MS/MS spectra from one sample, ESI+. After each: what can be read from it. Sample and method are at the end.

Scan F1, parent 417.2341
LARGE (>40%): 247.129 [C10H19N2O5+] 171.113 [C8H15N2O2+] 143.118 [C7H15N2O+]
SMALL (<10%): 217.119 [C9H17N2O4+] 239.176 [C13H23N2O2+] 129.102 [C6H13N2O+] 248.133 284.197 [C14H26N3O3+] 371.081 185.165 213.160 172.116
Annotation: C18H33N4O7+; most likely C18H32N4O7 as [M+H]+. No structure assigned. RT = 79 s

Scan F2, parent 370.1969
LARGE (>40%): 167.154 [C10H19N2+] 195.149 [C11H19N2O+] 223.144 [C12H19N2O2+] 370.197 [C17H28N3O6+ (precursor)]
MEDIUM (10-40%): 273.145 [C12H21N2O5+]
SMALL (<10%): 187.108 [C8H15N2O3+] 168.158 196.153 224.148 147.076 [C5H11N2O3+] 160.061 [C6H10NO4+] 130.050 129.102 256.082 116.071 274.148 100.076
Annotation: C17H28N3O6+; most likely C17H27N3O6 as [M+H]+. No structure assigned. RT = 87 s

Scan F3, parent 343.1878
LARGE (>40%): 343.188 [C17H23N6O2+ (precursor)] 284.140 [C16H18N3O2+]
MEDIUM (10-40%): 298.140 326.161 [C17H20N5O2+]
SMALL (<10%): 283.156 [C16H19N4O+] 211.108 130.065 [C9H8N+] 298.031 285.143 212.103 168.102 [C9H14NO2+] 155.082 [C7H11N2O2+] 114.091 [C6H12NO+] 333.204 153.066 [C7H9N2O2+] 255.182 193.097 [C10H13N2O2+] 327.165 307.188 116.071 [C5H10NO2+] 197.103 133.061
Annotation: C17H23N6O2+; most likely C17H22N6O2 as [M+H]+. No structure assigned. RT = 65 s.
Structure candidates for C17H22N6O2 [M+H]+, most likely first: NC(N)=NCCCC1NC(=O)C(Cc2c[nH]c3ccccc23)NC1=O 0.17; other 0.83

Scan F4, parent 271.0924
LARGE (>40%): 229.082 [C9H13N2O5+]
MEDIUM (10-40%): 183.076 [C8H11N2O3+] 139.087 [C7H11N2O+]
SMALL (<10%): 271.093 [C11H15N2O6+ (precursor)] 230.086 253.082 112.076 211.071 212.055 142.050
Annotation: The ion is C11H15N2O6+. Class: Carboxylic acids and derivatives. RT = 98 s

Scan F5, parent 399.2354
LARGE (>40%): 399.235 [C17H31N6O5+ (precursor)] 286.151 [C11H20N5O4+]
SMALL (<10%): 268.141 [C11H18N5O3+] 251.114 [C11H15N4O3+] 209.092 [C10H13N2O3+] 287.155 240.146 [C10H18N5O2+] 116.071 [C5H10NO2+] 269.110 132.102 [C6H14NO2+] 251.150 382.210 229.155 112.087 110.071 339.203 269.125
Annotation: C17H31N6O5+; most likely C17H30N6O5 as [M+H]+. No structure assigned. RT = 106 s

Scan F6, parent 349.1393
LARGE (>40%): 229.098 [C13H13N2O2+] 332.113 [C17H18NO6+] 188.071 [C11H10NO2+] 166.086 [C9H12NO2+] 210.076 [C10H12NO4+] 238.071 [C11H12NO5+] 240.087 [C11H14NO5+] 308.092 192.066 [C10H10NO3+] 217.082 [C8H13N2O5+] 171.077 [C7H11N2O3+] 194.081 [C10H12NO3+] 189.087 [C7H13N2O4+] 349.140 [C17H21N2O6+ (precursor)] 212.092 [C10H14NO4+] 139.039 [C7H7O3+] 256.082 [C11H14NO6+] 251.100 170.060 [C11H8NO+]
MEDIUM (10-40%): 276.123 [C15H18NO4+] 330.118 284.113 [C13H18NO6+]
Annotation: The ion is C17H21N2O6+. RT = 60 s

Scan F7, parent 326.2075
LARGE (>40%): 209.129 [C11H17N2O2+] 181.134 [C10H17N2O+] 153.139 [C9H17N2+]
MEDIUM (10-40%): 229.155 [C11H21N2O3+] 326.208 [C16H28N3O4+ (precursor)] 234.040 181.097 [C9H13N2O2+] 209.092 [C10H13N2O3+] 118.086 [C5H12NO2+] 183.149 [C10H19N2O+]
SMALL (<10%): 281.150 [C14H21N2O4+] 309.144 211.108 [C10H15N2O3+] 212.092 [C10H14NO4+] 210.132 182.137 211.144 215.139 156.077 116.071 154.142 235.044
Annotation: C16H28N3O4+; most likely C16H27N3O4 as [M+H]+. No structure assigned. RT = 99 s

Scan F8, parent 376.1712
LARGE (>40%): 217.082 [C8H13N2O5+] 132.102 [C6H14NO2+] 245.077 [C9H13N2O6+] 294.145 [C14H20N3O4+] 312.156 [C14H22N3O5+] 247.129 [C10H19N2O5+]
MEDIUM (10-40%): 144.102 [C7H14NO2+] 199.071 [C8H11N2O4+] 182.045 [C8H8NO4+] 174.039 201.123 [C9H17N2O3+] 227.066 [C9H11N2O5+] 244.075 130.050 [C5H8NO3+] 209.056 181.061 [C8H9N2O3+] 172.097 [C8H14NO3+] 102.055 [C4H8NO2+] 243.134 [C11H19N2O4+] 134.045 [C4H8NO4+] 336.074 228.051 [C9H10NO6+]
Annotation: C15H26N3O8+; most likely C15H25N3O8 as [M+H]+. No structure assigned. RT = 79 s

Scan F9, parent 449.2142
LARGE (>40%): 449.214 [C20H29N6O6+ (precursor)] 405.225 [C19H29N6O4+]
MEDIUM (10-40%): 189.087 [C7H13N2O4+] 258.156 [C10H20N5O3+] 388.198 [C19H26N5O4+] 141.102 [C7H13N2O+] 249.123 [C13H17N2O3+] 183.124 [C8H15N4O+] 346.176 [C18H24N3O4+]
SMALL (<10%): 302.146 [C11H20N5O5+] 406.228 274.119 [C14H16N3O3+] 432.187 [C20H26N5O6+] 112.087 [C5H10N3+] 223.119 [C10H15N4O2+] 120.081 [C8H10N+] 284.135 [C11H18N5O4+] 153.066 [C7H9N2O2+] 318.145 [C16H20N3O4+] 166.097 [C8H12N3O+] 241.130 [C10H17N4O3+] 129.102 [C6H13N2O+]
Annotation: C20H29N6O6+; most likely C20H28N6O6 as [M+H]+. No structure assigned. RT = 104 s

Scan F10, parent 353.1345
LARGE (>40%): 178.050 [C9H8NO3+] 309.145 [C15H21N2O5+]
MEDIUM (10-40%): 222.040 [C10H8NO5+] 132.102 [C6H14NO2+] 219.149 [C13H19N2O+] 120.081 [C8H10N+]
SMALL (<10%): 312.064 265.155 [C14H21N2O3+] 353.135 [C16H21N2O7+ (precursor)] 179.053 310.148 134.060 220.153 152.071 177.102 121.084 207.113
Annotation: C16H21N2O7+; most likely C16H20N2O7 as [M+H]+. No structure assigned. RT = 58 s

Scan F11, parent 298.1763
LARGE (>40%): 167.154 [C10H19N2+] 195.149 [C11H19N2O+] 298.176 [C14H24N3O4+ (precursor)] 223.144 [C12H19N2O2+]
MEDIUM (10-40%): 201.123 [C9H17N2O3+] 163.042 145.032
SMALL (<10%): 196.153 168.158 224.148 137.046 167.082 [C8H11N2O2+] 211.144 100.076 103.021
Annotation: Best ion formula, uncertain: C14H24N3O4+. RT = 90 s

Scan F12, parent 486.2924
LARGE (>40%): 288.156 [C12H22N3O5+] 199.108 [C9H15N2O3+]
MEDIUM (10-40%): 191.103 [C7H15N2O4+] 270.145 [C12H20N3O4+] 171.113 [C8H15N2O2+]
SMALL (<10%): 245.113 [C10H17N2O5+] 171.149 [C9H19N2O+] 289.159 199.144 [C10H19N2O2+] 173.092 129.102 229.118 181.097 147.076 200.111 201.087
Annotation: C22H40N5O7+; most likely C22H39N5O7 as [M+H]+. No structure assigned. Class: Polypeptides. RT = 86 s.
Structure candidates for C22H39N5O7 [M+H]+, most likely first: CC(NC(=O)C(NC(=O)C1CCCN1C(=O)C(NC(=O)C(N)C(C)C)C(C)C)C(C)O)C(=O)O (in silico) 0.20; other 0.80

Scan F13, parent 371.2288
LARGE (>40%): 129.102 [C6H13N2O+] 240.134 [C11H18N3O3+] 371.229 [C17H31N4O5+ (precursor)] 256.082
MEDIUM (10-40%): 325.140 258.145 [C11H20N3O4+] 222.124 [C11H16N3O2+] 228.087 [C10H14NO5+] 210.076 [C10H12NO4+]
SMALL (<10%): 223.108 [C11H15N2O3+] 116.071 [C5H10NO2+] 353.219 [C17H29N4O4+] 241.138 253.118 [C12H17N2O4+] 279.134 [C14H19N2O4+] 257.085 132.102 [C6H14NO2+] 326.142 195.113 335.207 270.181 229.155
Annotation: The ion is C17H31N4O5+. RT = 99 s

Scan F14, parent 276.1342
LARGE (>40%): 259.108 [C14H15N2O3+] 231.113 [C13H15N2O2+] 120.081 [C8H10N+]
MEDIUM (10-40%): 114.055 [C5H8NO2+]
SMALL (<10%): 231.134 186.091 [C12H12NO+] 234.957 232.116 260.111 185.128 213.123 118.086 212.092 158.081 188.071 240.087 166.086
Annotation: The ion is C14H18N3O3+. RT = 80 s.
Structure candidates for C14H17N3O3 [M+H]+, most likely first: Cyclo(S-Phe-S-Gln), NC(=O)CCC1NC(=O)C(Cc2ccccc2)NC1=O 0.30; other 0.70

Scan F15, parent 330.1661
LARGE (>40%): 106.050 [C3H8NO3+] 197.129 [C10H17N2O2+]
MEDIUM (10-40%): 217.130 131.049 [C9H7O+] 182.045 [C8H8NO4+] 225.123 [C11H17N2O3+] 312.155 [C14H22N3O5+]
SMALL (<10%): 229.155 [C11H21N2O3+] 103.054 [C8H7+] 129.066 [C5H9N2O2+] 141.066 [C6H9N2O2+] 183.149 [C10H19N2O+] 295.129 [C14H19N2O5+] 201.123 [C9H17N2O3+] 271.165 [C13H23N2O4+] 107.049 198.132 155.081 199.109 116.071 199.118 171.113
Annotation: C14H24N3O6+; most likely C14H23N3O6 as [M+H]+. No structure assigned. RT = 88 s

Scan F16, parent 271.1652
LARGE (>40%): 112.076 [C6H10NO+] 271.165 [C13H23N2O4+ (precursor)]
MEDIUM (10-40%): 174.113 [C8H16NO3+] 225.160 [C12H21N2O2+]
SMALL (<10%): 253.155 [C13H21N2O3+] 112.112 113.079
Annotation: C13H23N2O4+; most likely C13H22N2O4 as [M+H]+. No structure assigned. Class: Carboxylic acids and derivatives. RT = 90 s

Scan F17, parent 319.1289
LARGE (>40%): 319.129 [C16H19N2O5+ (precursor)]
MEDIUM (10-40%): 301.118 [C16H17N2O4+] 211.087 [C13H11N2O+]
SMALL (<10%): 265.097 [C16H13N2O2+] 158.097 [C11H12N+] 241.097 [C14H13N2O2+] 302.122 247.086 [C16H11N2O+] 283.108 [C16H15N2O3+] 160.097 [C7H14NO3+] 212.090 173.092 [C7H13N2O3+] 159.100 209.071 [C13H9N2O+] 185.108 [C12H13N2+] 235.087 237.102 120.081 266.101 123.081 182.084 255.134
Annotation: Best ion formula, uncertain: C16H19N2O5+. RT = 92 s

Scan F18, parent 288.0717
LARGE (>40%): 224.055 [C10H10NO5+] 130.050 [C5H8NO3+] 156.066 [C7H10NO3+]
MEDIUM (10-40%): 180.066 [C9H10NO3+] 148.061 [C5H10NO4+] 242.066 [C10H12NO6+] 113.023 [C5H5O3+] 224.092 158.045 [C6H8NO4+] 104.071 [C4H10NO2+] 102.055 [C4H8NO2+] 134.060 [C8H8NO+]
SMALL (<10%): 229.082 162.055 [C9H8NO2+] 124.039 [C6H6NO2+] 196.060 [C9H10NO4+] 252.087 206.045 [C10H8NO4+] 178.050 [C9H8NO3+] 139.039 [C7H7O3+] 150.055 [C8H8NO2+] 210.076 [C10H12NO4+]
Annotation: The ion is C11H14NO8+. Class: Carboxylic acids and derivatives. RT = 95 s

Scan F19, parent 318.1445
LARGE (>40%): 158.097 [C11H12N+]
MEDIUM (10-40%): 185.107 [C12H13N2+] 301.118 [C16H17N2O4+]
SMALL (<10%): 184.076 [C12H10NO+] 168.081 [C12H10N+] 196.076 [C13H10NO+] 170.097 [C12H12N+] 318.145 [C16H20N3O4+ (precursor)] 159.100 143.045 [C5H7N2O3+] 161.056 [C5H9N2O4+] 144.081 [C10H10N+] 275.103 [C14H15N2O4+] 159.092 106.050 187.123 170.060 156.081
Annotation: C16H20N3O4+; most likely C16H19N3O4 as [M+H]+. No structure assigned. Class: Harmala alkaloids. RT = 80 s.
Structure candidates for C16H19N3O4 [M+H]+, most likely first: CC1NC(C(=O)NC(CO)C(=O)O)Cc2c1[nH]c1ccccc21 (in silico) 0.14; other 0.86

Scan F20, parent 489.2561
LARGE (>40%): 229.118 [C10H17N2O4+] 261.145 [C11H21N2O5+]
MEDIUM (10-40%): 201.123 [C9H17N2O3+] 148.060 [C5H10NO4+]
SMALL (<10%): 230.122 262.148 342.203 [C16H28N3O5+] 243.134 [C11H19N2O4+] 215.139 [C10H19N2O3+] 391.154 102.055 225.124 246.108 130.050 197.128 183.113 202.127 129.102
Annotation: C21H37N4O9+; most likely C21H36N4O9 as [M+H]+. No structure assigned. RT = 104 s

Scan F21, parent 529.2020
LARGE (>40%): 229.097 [C13H13N2O2+] 349.140 [C17H21N2O6+]
MEDIUM (10-40%): 332.113 [C17H18NO6+] 276.123 [C15H18NO4+] 331.129 [C17H19N2O5+] 188.071 [C11H10NO2+] 258.113 [C15H16NO3+] 313.118 511.193 [C23H31N2O11+]
SMALL (<10%): 296.092 144.081 [C10H10N+] 350.143 202.086 [C12H12NO2+] 156.081 [C11H10N+] 230.101 494.166 [C23H28NO11+] 438.176 [C21H28NO9+] 130.065 [C9H8N+] 247.108 [C13H15N2O3+] 271.108 [C15H15N2O3+] 314.102 240.102
Annotation: C23H33N2O12+; most likely C23H32N2O12 as [M+H]+. No structure assigned. RT = 54 s

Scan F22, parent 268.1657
LARGE (>40%): 268.166 [C13H22N3O3+ (precursor)] 209.129 [C11H17N2O2+] 226.155 [C11H20N3O2+]
SMALL (<10%): 166.086 [C9H12NO2+] 250.155 [C13H20N3O2+] 251.139 [C13H19N2O3+] 221.129 [C12H17N2O2+] 210.132 125.071 [C6H9N2O+] 227.079 227.053 222.132 167.090 120.081 123.080 126.091 208.145 227.159
Annotation: C13H22N3O3+; most likely C13H21N3O3 as [M+H]+. No structure assigned. Class: Carboxylic acids and derivatives. RT = 65 s.
Structure candidates for C13H21N3O3 [M+H]+, most likely first: CC(=O)NCCCCC1NC(=O)C2CCCN2C1=O (in silico) 0.21; other 0.79

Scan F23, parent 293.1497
LARGE (>40%): 152.071 [C8H10NO2+] 293.150 [C15H21N2O4+ (precursor)] 265.155 [C14H21N2O3+]
MEDIUM (10-40%): 171.113 [C8H15N2O2+] 220.133 [C13H18NO2+]
SMALL (<10%): 219.077 [C11H11N2O3+] 123.044 [C7H7O2+] 248.128 [C14H18NO3+] 188.071 153.074 266.159 205.097
Annotation: C15H21N2O4+; most likely C15H20N2O4 as [M+H]+. No structure assigned. RT = 105 s.
Structure candidates for C15H20N2O4 [M+H]+, most likely first: CC(C)CC1NC(=O)C(Cc2ccc(O)c(O)c2)NC1=O (in silico) 0.21; other 0.79

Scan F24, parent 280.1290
LARGE (>40%): 246.076 200.071 [C12H10NO2+] 221.092 [C11H13N2O3+] 262.071
MEDIUM (10-40%): 175.087 [C10H11N2O+] 120.081 [C8H10N+] 166.086 [C9H12NO2+] 263.103 [C13H15N2O4+] 234.124 [C12H16N3O2+] 245.092 [C13H13N2O3+] 262.129 216.123 217.097 [C12H13N2O2+] 228.066 184.032
SMALL (<10%): 244.118 280.129 [C13H18N3O4+ (precursor)] 203.082 [C11H11N2O2+] 104.053 177.102 [C10H13N2O+] 234.957 252.086
Annotation: Level 3: C13H17N3O4 | [M+H]+ | asparaginyl-phenylalanine or isomer | NC(=O)CC(N)C(=O)NC(Cc1ccccc1)C(=O)O. Belongs to Carboxylic acids and derivatives. RT = 55 s

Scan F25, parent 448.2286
LARGE (>40%): 412.208 [C19H30N3O7+] 364.187 [C18H26N3O5+]
MEDIUM (10-40%): 394.198 [C19H28N3O6+] 413.211 232.118 [C10H18NO5+]
SMALL (<10%): 309.181 [C16H25N2O4+] 376.187 [C19H26N3O5+] 365.190 286.176 [C13H24N3O4+] 430.219 [C19H32N3O8+] 291.171 [C16H23N2O3+] 301.155 [C17H21N2O3+] 196.097 267.134 211.144 448.230 [C19H34N3O9+ (precursor)] 337.176 297.144 406.701 229.119 214.108 263.175
Annotation: C19H34N3O9+; most likely C19H33N3O9 as [M+H]+. No structure assigned. Class: Carboxylic acids and derivatives. RT = 78 s

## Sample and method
Species: Streptomyces sp. BK042
MS platform: Q Exactive
Sample metadata: medium: R2A; material: culture supernatant; strain: Streptomyces sp. BK042; extract: methanol-water (1:1); method: C18 reverse phase, positive mode, Q Exactive
Study: Populus trees 153 microbial isolates
